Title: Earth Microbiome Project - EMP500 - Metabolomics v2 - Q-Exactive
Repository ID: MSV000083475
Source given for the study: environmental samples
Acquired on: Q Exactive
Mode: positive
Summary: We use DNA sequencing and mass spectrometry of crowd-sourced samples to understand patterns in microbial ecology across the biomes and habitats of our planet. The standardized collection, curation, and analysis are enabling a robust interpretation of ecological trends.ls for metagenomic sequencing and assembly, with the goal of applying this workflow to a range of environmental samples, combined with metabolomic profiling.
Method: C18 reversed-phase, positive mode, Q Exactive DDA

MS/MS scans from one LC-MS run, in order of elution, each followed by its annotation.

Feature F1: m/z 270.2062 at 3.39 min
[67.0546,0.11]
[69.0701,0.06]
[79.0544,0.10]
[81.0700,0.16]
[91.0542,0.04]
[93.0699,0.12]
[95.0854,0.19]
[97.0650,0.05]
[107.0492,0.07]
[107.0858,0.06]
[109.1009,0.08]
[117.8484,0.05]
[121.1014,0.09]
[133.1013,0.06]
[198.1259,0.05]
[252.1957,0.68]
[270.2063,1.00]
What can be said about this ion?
The ion is C15H28NO3+. Confidence 1.00.
Fragment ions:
67.0546 = C5H7+
69.0701 = C5H9+
79.0544 = C6H7+
81.0700 = C6H9+
91.0542 = C7H7+
93.0699 = C7H9+
95.0854 = C7H11+
97.0650 = C6H9O+
107.0492 = C7H7O+
107.0858 = C8H11+
109.1009 = C8H13+
133.1013 = C10H13+
252.1957 = C15H26NO2+ loss of H2O
270.2063 = precursor

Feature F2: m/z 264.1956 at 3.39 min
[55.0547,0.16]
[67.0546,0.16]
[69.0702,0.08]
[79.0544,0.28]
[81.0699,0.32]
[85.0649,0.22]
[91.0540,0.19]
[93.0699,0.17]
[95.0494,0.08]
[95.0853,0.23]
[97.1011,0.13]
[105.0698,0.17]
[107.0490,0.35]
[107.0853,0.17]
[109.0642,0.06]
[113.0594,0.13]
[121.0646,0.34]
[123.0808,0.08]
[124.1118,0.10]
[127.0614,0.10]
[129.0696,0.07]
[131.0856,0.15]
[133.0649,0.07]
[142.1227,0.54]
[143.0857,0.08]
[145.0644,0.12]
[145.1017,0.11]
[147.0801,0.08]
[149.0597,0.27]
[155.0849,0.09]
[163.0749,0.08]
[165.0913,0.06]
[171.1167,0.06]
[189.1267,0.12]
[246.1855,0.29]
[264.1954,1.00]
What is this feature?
The ion is C16H26NO2+. Confidence 0.98.
Fragment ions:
55.0547 = C4H7+
67.0546 = C5H7+
69.0702 = C5H9+
79.0544 = C6H7+
81.0699 = C6H9+
85.0649 = C5H9O+
91.0540 = C7H7+
93.0699 = C7H9+
95.0494 = C6H7O+
95.0853 = C7H11+
97.1011 = C7H13+
105.0698 = C8H9+
107.0490 = C7H7O+
107.0853 = C8H11+
109.0642 = C7H9O+
113.0594 = C6H9O2+
121.0646 = C8H9O+
123.0808 = C8H11O+
124.1118 = C8H14N+
129.0696 = C10H9+
131.0856 = C10H11+
133.0649 = C9H9O+
142.1227 = C8H16NO+
143.0857 = C11H11+
145.0644 = C10H9O+
145.1017 = C11H13+
147.0801 = C10H11O+
149.0597 = C9H9O2+
163.0749 = C10H11O2+
165.0913 = C10H13O2+ loss of C6H13N
171.1167 = C13H15+ loss of C3H11NO2
189.1267 = C13H17O+ loss of C3H9NO
246.1855 = C16H24NO+ loss of H2O
264.1954 = precursor

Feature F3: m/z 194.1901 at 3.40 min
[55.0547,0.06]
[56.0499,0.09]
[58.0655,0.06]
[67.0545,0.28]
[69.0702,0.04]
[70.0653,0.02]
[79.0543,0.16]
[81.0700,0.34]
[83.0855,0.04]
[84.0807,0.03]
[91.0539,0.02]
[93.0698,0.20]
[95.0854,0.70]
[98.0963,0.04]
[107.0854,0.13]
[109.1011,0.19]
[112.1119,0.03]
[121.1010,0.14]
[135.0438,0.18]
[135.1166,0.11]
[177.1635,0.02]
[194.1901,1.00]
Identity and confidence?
The ion is C13H24N+. Confidence 0.99.
Fragment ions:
55.0547 = C4H7+
56.0499 = C3H6N+
58.0655 = C3H8N+
67.0545 = C5H7+
69.0702 = C5H9+
79.0543 = C6H7+
81.0700 = C6H9+
83.0855 = C6H11+
84.0807 = C5H10N+
93.0698 = C7H9+
95.0854 = C7H11+ loss of C6H13N
98.0963 = C6H12N+ loss of C7H12
107.0854 = C8H11+ loss of C5H13N
109.1011 = C8H13+ loss of C5H11N
112.1119 = C7H14N+ loss of C6H10
135.1166 = C10H15+ loss of C3H9N
194.1901 = precursor

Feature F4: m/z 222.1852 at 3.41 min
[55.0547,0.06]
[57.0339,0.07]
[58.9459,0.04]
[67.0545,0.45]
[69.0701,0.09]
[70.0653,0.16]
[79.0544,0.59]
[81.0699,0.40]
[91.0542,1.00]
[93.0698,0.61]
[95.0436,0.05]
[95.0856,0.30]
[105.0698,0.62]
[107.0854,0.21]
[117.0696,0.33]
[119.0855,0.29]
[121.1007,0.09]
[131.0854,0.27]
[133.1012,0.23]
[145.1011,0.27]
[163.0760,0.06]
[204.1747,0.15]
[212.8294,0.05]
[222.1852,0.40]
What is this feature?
The ion is C14H24NO+. Confidence 0.99.
Fragment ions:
55.0547 = C4H7+
57.0339 = C3H5O+
67.0545 = C5H7+
69.0701 = C5H9+
70.0653 = C4H8N+
79.0544 = C6H7+
81.0699 = C6H9+
91.0542 = C7H7+
93.0698 = C7H9+
95.0856 = C7H11+
105.0698 = C8H9+
107.0854 = C8H11+
117.0696 = C9H9+
119.0855 = C9H11+
133.1012 = C10H13+ loss of C4H11NO
145.1011 = C11H13+ loss of C3H11NO
204.1747 = C14H22N+ loss of H2O
222.1852 = precursor

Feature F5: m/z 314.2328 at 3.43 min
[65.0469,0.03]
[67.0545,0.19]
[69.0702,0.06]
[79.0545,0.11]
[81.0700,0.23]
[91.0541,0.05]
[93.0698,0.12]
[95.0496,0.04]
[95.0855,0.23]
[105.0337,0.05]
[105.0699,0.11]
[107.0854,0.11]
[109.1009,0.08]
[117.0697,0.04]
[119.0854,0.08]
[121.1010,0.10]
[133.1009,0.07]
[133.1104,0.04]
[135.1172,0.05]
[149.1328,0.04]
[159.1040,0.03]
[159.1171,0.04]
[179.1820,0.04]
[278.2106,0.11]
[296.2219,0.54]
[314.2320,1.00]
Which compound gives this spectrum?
The ion is C17H32NO4+. Confidence 0.99.
Fragment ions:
67.0545 = C5H7+
69.0702 = C5H9+
79.0545 = C6H7+
81.0700 = C6H9+
91.0541 = C7H7+
93.0698 = C7H9+
95.0496 = C6H7O+
95.0855 = C7H11+
105.0337 = C7H5O+
105.0699 = C8H9+
107.0854 = C8H11+
109.1009 = C8H13+
117.0697 = C9H9+
119.0854 = C9H11+
133.1009 = C10H13+
135.1172 = C10H15+
149.1328 = C11H17+
159.1171 = C12H15+
278.2106 = C17H28NO2+ loss of 2 H2O
296.2219 = C17H30NO3+ loss of H2O
314.2320 = precursor

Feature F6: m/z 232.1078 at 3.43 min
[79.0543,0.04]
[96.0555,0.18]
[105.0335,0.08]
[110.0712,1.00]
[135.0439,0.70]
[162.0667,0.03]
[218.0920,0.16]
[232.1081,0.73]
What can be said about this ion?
The ion is C12H14N3O2+. Confidence 0.99.
Fragment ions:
79.0543 = C6H7+
96.0555 = C4H6N3+
105.0335 = C7H5O+
110.0712 = C5H8N3+
135.0439 = C8H7O2+ loss of C4H7N3
218.0920 = C11H12N3O2+ loss of CH2
232.1081 = precursor

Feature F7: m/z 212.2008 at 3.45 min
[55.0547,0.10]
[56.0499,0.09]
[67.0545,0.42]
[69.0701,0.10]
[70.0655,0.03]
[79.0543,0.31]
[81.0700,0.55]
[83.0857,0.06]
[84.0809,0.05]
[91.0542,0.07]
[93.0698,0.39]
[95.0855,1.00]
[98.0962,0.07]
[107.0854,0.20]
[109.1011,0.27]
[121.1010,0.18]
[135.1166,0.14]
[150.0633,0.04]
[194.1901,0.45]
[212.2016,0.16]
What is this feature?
Ion C13H26NO+, likely [M+H]+ of C13H25NO; structure open. Confidence 0.92.
Fragment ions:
55.0547 = C4H7+
56.0499 = C3H6N+
67.0545 = C5H7+
69.0701 = C5H9+
79.0543 = C6H7+
81.0700 = C6H9+
83.0857 = C6H11+
84.0809 = C5H10N+
91.0542 = C7H7+
93.0698 = C7H9+
95.0855 = C7H11+
98.0962 = C6H12N+
107.0854 = C8H11+
109.1011 = C8H13+
135.1166 = C10H15+ loss of C3H11NO
194.1901 = C13H24N+ loss of H2O
212.2016 = precursor

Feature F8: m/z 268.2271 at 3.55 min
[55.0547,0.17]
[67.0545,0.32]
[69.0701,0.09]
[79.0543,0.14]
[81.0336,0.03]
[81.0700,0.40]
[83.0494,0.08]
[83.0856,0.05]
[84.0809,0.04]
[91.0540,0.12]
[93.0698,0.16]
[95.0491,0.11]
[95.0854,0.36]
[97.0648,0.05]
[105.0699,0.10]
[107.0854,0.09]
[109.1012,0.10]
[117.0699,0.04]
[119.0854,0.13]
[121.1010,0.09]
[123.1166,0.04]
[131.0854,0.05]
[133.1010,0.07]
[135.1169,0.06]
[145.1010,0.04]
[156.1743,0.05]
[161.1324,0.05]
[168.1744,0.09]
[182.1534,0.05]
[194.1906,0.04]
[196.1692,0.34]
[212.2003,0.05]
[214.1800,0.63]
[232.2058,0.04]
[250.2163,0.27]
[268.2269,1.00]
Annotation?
The ion is C16H30NO2+. Confidence 0.99.
Fragment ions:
55.0547 = C4H7+
67.0545 = C5H7+
69.0701 = C5H9+
79.0543 = C6H7+
81.0336 = C5H5O+
81.0700 = C6H9+
83.0494 = C5H7O+
83.0856 = C6H11+
84.0809 = C5H10N+
91.0540 = C7H7+
93.0698 = C7H9+
95.0491 = C6H7O+
95.0854 = C7H11+
97.0648 = C6H9O+
105.0699 = C8H9+
107.0854 = C8H11+
109.1012 = C8H13+
117.0699 = C9H9+
119.0854 = C9H11+
123.1166 = C9H15+
131.0854 = C10H11+
133.1010 = C10H13+
135.1169 = C10H15+
145.1010 = C11H13+
156.1743 = C10H22N+
168.1744 = C11H22N+
182.1534 = C11H20NO+ loss of C5H10O
194.1906 = C13H24N+ loss of C3H6O2
196.1692 = C12H22NO+ loss of C4H8O
212.2003 = C13H26NO+ loss of C3H4O
214.1800 = C12H24NO2+ loss of C4H6
232.2058 = C16H26N+ loss of 2 H2O
250.2163 = C16H28NO+ loss of H2O
268.2269 = precursor

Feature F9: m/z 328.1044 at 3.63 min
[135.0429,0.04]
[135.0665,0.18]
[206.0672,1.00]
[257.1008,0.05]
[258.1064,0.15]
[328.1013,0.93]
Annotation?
No confident match or formula.

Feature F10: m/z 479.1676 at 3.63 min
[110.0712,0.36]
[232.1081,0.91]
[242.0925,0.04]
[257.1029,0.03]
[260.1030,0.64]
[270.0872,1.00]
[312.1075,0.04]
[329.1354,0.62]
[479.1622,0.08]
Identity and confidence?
Unassigned.

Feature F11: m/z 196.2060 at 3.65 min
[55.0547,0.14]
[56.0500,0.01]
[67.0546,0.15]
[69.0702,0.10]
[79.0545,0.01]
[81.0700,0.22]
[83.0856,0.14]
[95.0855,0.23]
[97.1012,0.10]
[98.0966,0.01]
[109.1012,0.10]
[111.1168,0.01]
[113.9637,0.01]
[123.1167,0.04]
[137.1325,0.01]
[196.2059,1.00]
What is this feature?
The ion is C13H26N+. Confidence 1.00.
Fragment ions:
55.0547 = C4H7+
67.0546 = C5H7+
69.0702 = C5H9+
79.0545 = C6H7+
81.0700 = C6H9+
83.0856 = C6H11+
95.0855 = C7H11+
97.1012 = C7H13+ loss of C6H13N
109.1012 = C8H13+ loss of C5H13N
123.1167 = C9H15+ loss of C4H11N
137.1325 = C10H17+ loss of C3H9N
196.2059 = precursor

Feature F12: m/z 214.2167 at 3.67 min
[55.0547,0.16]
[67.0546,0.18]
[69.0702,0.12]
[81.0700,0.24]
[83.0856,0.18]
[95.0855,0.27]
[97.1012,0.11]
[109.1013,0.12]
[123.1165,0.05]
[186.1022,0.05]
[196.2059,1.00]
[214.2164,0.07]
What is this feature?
Ion C13H28NO+, likely [M+H]+ of C13H27NO; structure open. Confidence 0.99.
Fragment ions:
55.0547 = C4H7+
67.0546 = C5H7+
69.0702 = C5H9+
81.0700 = C6H9+
83.0856 = C6H11+
95.0855 = C7H11+
97.1012 = C7H13+
109.1013 = C8H13+
196.2059 = C13H26N+ loss of H2O
214.2164 = precursor

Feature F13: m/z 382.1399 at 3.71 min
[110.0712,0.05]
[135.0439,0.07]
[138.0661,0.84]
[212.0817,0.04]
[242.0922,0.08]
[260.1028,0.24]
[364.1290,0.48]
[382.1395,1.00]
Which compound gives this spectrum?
Ion C20H20N3O5+, likely [M+H]+ of C20H19N3O5; structure open. Class: Benzodioxoles. Confidence 0.97.
Fragment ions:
110.0712 = C5H8N3+
135.0439 = C8H7O2+
138.0661 = C6H8N3O+
212.0817 = C12H10N3O+
242.0922 = C13H12N3O2+
260.1028 = C13H14N3O3+
364.1290 = C20H18N3O4+ loss of H2O
382.1395 = precursor

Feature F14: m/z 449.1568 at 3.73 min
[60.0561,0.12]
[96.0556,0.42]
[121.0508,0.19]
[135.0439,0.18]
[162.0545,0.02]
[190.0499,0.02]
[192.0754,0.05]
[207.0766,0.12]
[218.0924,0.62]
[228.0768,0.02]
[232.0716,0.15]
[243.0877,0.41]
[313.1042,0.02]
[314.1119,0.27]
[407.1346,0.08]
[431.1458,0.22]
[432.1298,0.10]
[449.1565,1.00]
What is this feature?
Ion C22H21N6O5+, likely [M+H]+ of C22H20N6O5; structure open. Confidence 0.94.
Fragment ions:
96.0556 = C4H6N3+
121.0508 = C5H5N4+
135.0439 = C8H7O2+
207.0766 = C10H11N2O3+
218.0924 = C11H12N3O2+
232.0716 = C11H10N3O3+
243.0877 = C12H11N4O2+
314.1119 = C14H14N6O3+•
407.1346 = C21H19N4O5+ loss of CH2N2
431.1458 = C22H19N6O4+ loss of H2O
432.1298 = C22H18N5O5+ loss of NH3
449.1565 = precursor

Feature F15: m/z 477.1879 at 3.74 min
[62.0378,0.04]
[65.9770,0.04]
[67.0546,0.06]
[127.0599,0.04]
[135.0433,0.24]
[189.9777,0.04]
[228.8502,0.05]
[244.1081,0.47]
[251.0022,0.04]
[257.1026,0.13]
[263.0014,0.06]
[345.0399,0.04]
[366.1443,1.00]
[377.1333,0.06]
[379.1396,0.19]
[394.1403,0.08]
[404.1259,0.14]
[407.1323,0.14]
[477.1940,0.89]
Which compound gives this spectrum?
No annotation.

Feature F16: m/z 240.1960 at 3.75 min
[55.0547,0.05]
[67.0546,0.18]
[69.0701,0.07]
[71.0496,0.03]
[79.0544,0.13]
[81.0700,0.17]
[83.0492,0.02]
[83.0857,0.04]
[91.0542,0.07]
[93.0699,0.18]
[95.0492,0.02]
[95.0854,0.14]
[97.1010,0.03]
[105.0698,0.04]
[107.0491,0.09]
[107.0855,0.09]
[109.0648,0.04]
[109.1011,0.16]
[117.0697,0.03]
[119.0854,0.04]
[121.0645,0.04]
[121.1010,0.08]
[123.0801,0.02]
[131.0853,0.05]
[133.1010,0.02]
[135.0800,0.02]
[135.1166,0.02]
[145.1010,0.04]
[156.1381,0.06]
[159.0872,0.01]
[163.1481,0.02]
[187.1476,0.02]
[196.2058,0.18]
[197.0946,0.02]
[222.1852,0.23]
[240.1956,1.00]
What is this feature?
The ion is C14H26NO2+. Confidence 0.99.
Fragment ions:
55.0547 = C4H7+
67.0546 = C5H7+
69.0701 = C5H9+
71.0496 = C4H7O+
79.0544 = C6H7+
81.0700 = C6H9+
83.0492 = C5H7O+
83.0857 = C6H11+
91.0542 = C7H7+
93.0699 = C7H9+
95.0492 = C6H7O+
95.0854 = C7H11+
97.1010 = C7H13+
105.0698 = C8H9+
107.0491 = C7H7O+
107.0855 = C8H11+
109.0648 = C7H9O+
109.1011 = C8H13+
117.0697 = C9H9+
119.0854 = C9H11+
121.0645 = C8H9O+
123.0801 = C8H11O+
131.0853 = C10H11+
135.1166 = C10H15+
145.1010 = C11H13+ loss of C3H13NO2
156.1381 = C9H18NO+ loss of C5H8O
163.1481 = C12H19+ loss of C2H7NO2
187.1476 = C14H19+ loss of 2 H2O + NH3
196.2058 = C13H26N+ loss of CO2
222.1852 = C14H24NO+ loss of H2O
240.1956 = precursor

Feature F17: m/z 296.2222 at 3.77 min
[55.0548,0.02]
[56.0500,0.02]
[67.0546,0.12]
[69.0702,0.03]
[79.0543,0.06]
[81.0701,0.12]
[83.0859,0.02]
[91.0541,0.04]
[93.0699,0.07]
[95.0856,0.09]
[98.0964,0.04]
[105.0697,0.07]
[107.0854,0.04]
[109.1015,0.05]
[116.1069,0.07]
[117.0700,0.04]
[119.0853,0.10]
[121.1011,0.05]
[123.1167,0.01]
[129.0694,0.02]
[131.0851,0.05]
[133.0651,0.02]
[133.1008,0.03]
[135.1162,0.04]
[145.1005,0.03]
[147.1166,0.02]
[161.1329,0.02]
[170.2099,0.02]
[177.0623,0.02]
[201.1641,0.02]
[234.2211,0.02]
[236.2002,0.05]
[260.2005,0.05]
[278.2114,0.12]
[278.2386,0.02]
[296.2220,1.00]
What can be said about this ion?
The ion is C17H30NO3+. Confidence 1.00.
Fragment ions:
55.0548 = C4H7+
56.0500 = C3H6N+
67.0546 = C5H7+
69.0702 = C5H9+
79.0543 = C6H7+
81.0701 = C6H9+
83.0859 = C6H11+
91.0541 = C7H7+
93.0699 = C7H9+
95.0856 = C7H11+
98.0964 = C6H12N+
105.0697 = C8H9+
107.0854 = C8H11+
109.1015 = C8H13+
116.1069 = C6H14NO+
117.0700 = C9H9+
119.0853 = C9H11+
123.1167 = C9H15+
129.0694 = C10H9+
131.0851 = C10H11+
133.0651 = C9H9O+
133.1008 = C10H13+
135.1162 = C10H15+
145.1005 = C11H13+
147.1166 = C11H15+
161.1329 = C12H17+
201.1641 = C15H21+ loss of C2H9NO3
234.2211 = C16H28N+ loss of CH2O3
236.2002 = C15H26NO+ loss of C2H4O2
260.2005 = C17H26NO+ loss of 2 H2O
278.2114 = C17H28NO2+ loss of H2O
296.2220 = precursor

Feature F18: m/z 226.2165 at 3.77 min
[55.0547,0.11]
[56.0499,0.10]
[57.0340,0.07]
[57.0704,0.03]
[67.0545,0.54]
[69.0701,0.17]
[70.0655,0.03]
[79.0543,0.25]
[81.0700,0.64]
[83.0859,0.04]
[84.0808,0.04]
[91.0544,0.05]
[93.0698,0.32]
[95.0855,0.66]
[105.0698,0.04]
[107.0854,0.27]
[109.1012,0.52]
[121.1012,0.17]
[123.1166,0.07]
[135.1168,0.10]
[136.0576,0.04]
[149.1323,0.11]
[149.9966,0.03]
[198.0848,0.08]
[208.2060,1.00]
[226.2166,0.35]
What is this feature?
Ion C14H28NO+, likely [M+H]+ of C14H27NO; structure open. Confidence 0.80.
Fragment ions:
55.0547 = C4H7+
56.0499 = C3H6N+
57.0340 = C3H5O+
67.0545 = C5H7+
69.0701 = C5H9+
79.0543 = C6H7+
81.0700 = C6H9+
83.0859 = C6H11+
84.0808 = C5H10N+
91.0544 = C7H7+
93.0698 = C7H9+
95.0855 = C7H11+
107.0854 = C8H11+
109.1012 = C8H13+
123.1166 = C9H15+
149.1323 = C11H17+ loss of C3H11NO
208.2060 = C14H26N+ loss of H2O
226.2166 = precursor
